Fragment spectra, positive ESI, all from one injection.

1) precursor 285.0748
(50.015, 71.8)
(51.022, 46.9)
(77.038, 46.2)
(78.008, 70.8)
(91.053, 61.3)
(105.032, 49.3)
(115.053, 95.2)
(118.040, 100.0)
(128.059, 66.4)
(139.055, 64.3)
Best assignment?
Ion C16H13O5+, likely [M+H]+ of C16H12O5; structure open. Confidence 0.98. RT = 1.5 min.
Candidates for C16H12O5 [M+H]+, with the chance of each: 0.27 Glycitein, COc1cc2c(=O)c(-c3ccc(O)cc3)coc2cc1O; 0.73 something else
Peaks: 51.022 = C4H3+; 77.038 = C6H5+; 91.053 = C7H7+; 105.032 = C7H5O+; 115.053 = C9H7+; 139.055 = C11H7+

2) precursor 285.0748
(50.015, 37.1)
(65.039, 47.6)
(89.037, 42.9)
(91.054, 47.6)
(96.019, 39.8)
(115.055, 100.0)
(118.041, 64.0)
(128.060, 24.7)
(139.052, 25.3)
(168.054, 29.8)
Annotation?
Ion C16H13O5+, likely [M+H]+ of C16H12O5; structure open. Confidence 0.96. RT = 1.5 min.
Candidates for C16H12O5 [M+H]+, with the chance of each: 0.26 Glycitein, COc1cc2c(=O)c(-c3ccc(O)cc3)coc2cc1O; 0.74 something else
Peaks: 65.039 = C5H5+; 89.037 = C7H5+; 91.054 = C7H7+; 115.055 = C9H7+

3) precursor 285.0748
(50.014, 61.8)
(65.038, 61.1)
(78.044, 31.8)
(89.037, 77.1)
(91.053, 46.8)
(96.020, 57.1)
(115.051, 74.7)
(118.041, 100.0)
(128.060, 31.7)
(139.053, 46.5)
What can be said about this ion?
Ion C16H13O5+, likely [M+H]+ of C16H12O5; structure open. Confidence 0.97. RT = 1.5 min.
Candidates for C16H12O5 [M+H]+, with the chance of each: 0.27 Glycitein, COc1cc2c(=O)c(-c3ccc(O)cc3)coc2cc1O; 0.73 something else
Peaks: 65.038 = C5H5+; 89.037 = C7H5+; 91.053 = C7H7+; 139.053 = C11H7+

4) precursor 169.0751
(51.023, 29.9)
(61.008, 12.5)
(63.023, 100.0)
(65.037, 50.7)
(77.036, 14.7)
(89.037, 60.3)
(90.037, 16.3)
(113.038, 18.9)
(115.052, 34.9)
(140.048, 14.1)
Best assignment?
The ion is C11H9N2+. Confidence 1.00. RT = 1.6 min.
Peaks: 51.023 = C4H3+; 63.023 = C5H3+; 65.037 = C5H5+; 89.037 = C7H5+ loss of C4H4N2; 113.038 = C9H5+ loss of C2H4N2; 140.048 = C10H6N+ loss of CH3N

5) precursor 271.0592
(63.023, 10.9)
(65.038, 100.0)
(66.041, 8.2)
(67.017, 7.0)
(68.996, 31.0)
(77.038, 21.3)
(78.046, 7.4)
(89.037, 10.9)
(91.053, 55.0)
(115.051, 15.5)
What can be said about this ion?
The ion is C15H11O5+. Confidence 1.00. RT = 1.6 min.
Peaks: 63.023 = C5H3+; 65.038 = C5H5+; 67.017 = C4H3O+; 68.996 = C3HO2+; 77.038 = C6H5+; 89.037 = C7H5+; 91.053 = C7H7+

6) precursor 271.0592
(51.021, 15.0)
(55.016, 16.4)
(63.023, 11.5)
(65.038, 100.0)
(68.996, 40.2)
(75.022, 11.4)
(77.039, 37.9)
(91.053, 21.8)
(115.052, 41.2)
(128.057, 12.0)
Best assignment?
The ion is C15H11O5+. Confidence 1.00. RT = 1.6 min.
Peaks: 51.021 = C4H3+; 55.016 = C3H3O+; 63.023 = C5H3+; 65.038 = C5H5+; 68.996 = C3HO2+; 77.039 = C6H5+; 91.053 = C7H7+; 115.052 = C9H7+

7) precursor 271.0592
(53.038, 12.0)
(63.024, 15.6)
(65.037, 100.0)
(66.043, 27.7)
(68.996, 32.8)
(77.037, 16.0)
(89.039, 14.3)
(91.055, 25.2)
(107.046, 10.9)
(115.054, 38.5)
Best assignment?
The ion is C15H11O5+. Confidence 1.00. RT = 1.7 min.
Peaks: 53.038 = C4H5+; 63.024 = C5H3+; 65.037 = C5H5+; 68.996 = C3HO2+; 89.039 = C7H5+; 91.055 = C7H7+; 115.054 = C9H7+

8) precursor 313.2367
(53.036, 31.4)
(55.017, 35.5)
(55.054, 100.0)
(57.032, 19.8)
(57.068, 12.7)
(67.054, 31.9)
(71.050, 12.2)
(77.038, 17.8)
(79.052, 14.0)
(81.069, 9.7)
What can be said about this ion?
Ion C18H33O4+, likely [M+H]+ of C18H32O4; structure open. Confidence 0.72. RT = 1.8 min.
Peaks: 55.017 = C3H3O+; 55.054 = C4H7+; 57.032 = C3H5O+; 57.068 = C4H9+; 67.054 = C5H7+; 71.050 = C4H7O+; 77.038 = C6H5+; 81.069 = C6H9+

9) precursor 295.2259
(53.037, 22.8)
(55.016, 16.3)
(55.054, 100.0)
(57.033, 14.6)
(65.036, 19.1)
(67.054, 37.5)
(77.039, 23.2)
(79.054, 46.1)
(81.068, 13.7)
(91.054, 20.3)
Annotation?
Ion C18H31O3+, likely [M+H]+ of C18H30O3; structure open. Confidence 0.86. RT = 1.8 min.
Peaks: 55.016 = C3H3O+; 55.054 = C4H7+; 57.033 = C3H5O+; 67.054 = C5H7+; 77.039 = C6H5+; 79.054 = C6H7+; 81.068 = C6H9+; 91.054 = C7H7+

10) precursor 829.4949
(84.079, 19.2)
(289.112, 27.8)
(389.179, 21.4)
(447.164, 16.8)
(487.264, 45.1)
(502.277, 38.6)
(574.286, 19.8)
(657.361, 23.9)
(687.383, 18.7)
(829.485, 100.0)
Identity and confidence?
Not annotated. RT = 2.2 min

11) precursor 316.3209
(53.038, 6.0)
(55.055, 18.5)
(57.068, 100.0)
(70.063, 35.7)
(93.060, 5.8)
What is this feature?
The ion is C19H42NO2+. Likely class: Organonitrogen compounds. Confidence 1.00. RT = 2.2 min.
Peaks: 53.038 = C4H5+; 55.055 = C4H7+; 57.068 = C4H9+

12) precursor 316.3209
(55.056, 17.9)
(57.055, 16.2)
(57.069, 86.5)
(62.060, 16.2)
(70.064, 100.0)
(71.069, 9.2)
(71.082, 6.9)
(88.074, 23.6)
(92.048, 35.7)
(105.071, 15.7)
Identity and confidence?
The ion is C19H42NO2+. Likely class: Fatty Acyls. Confidence 1.00. RT = 2.3 min.
Peaks: 57.069 = C4H9+

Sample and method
Organism or sample type: Antarctic bacteria
MS platform: Agilent QTOF
Data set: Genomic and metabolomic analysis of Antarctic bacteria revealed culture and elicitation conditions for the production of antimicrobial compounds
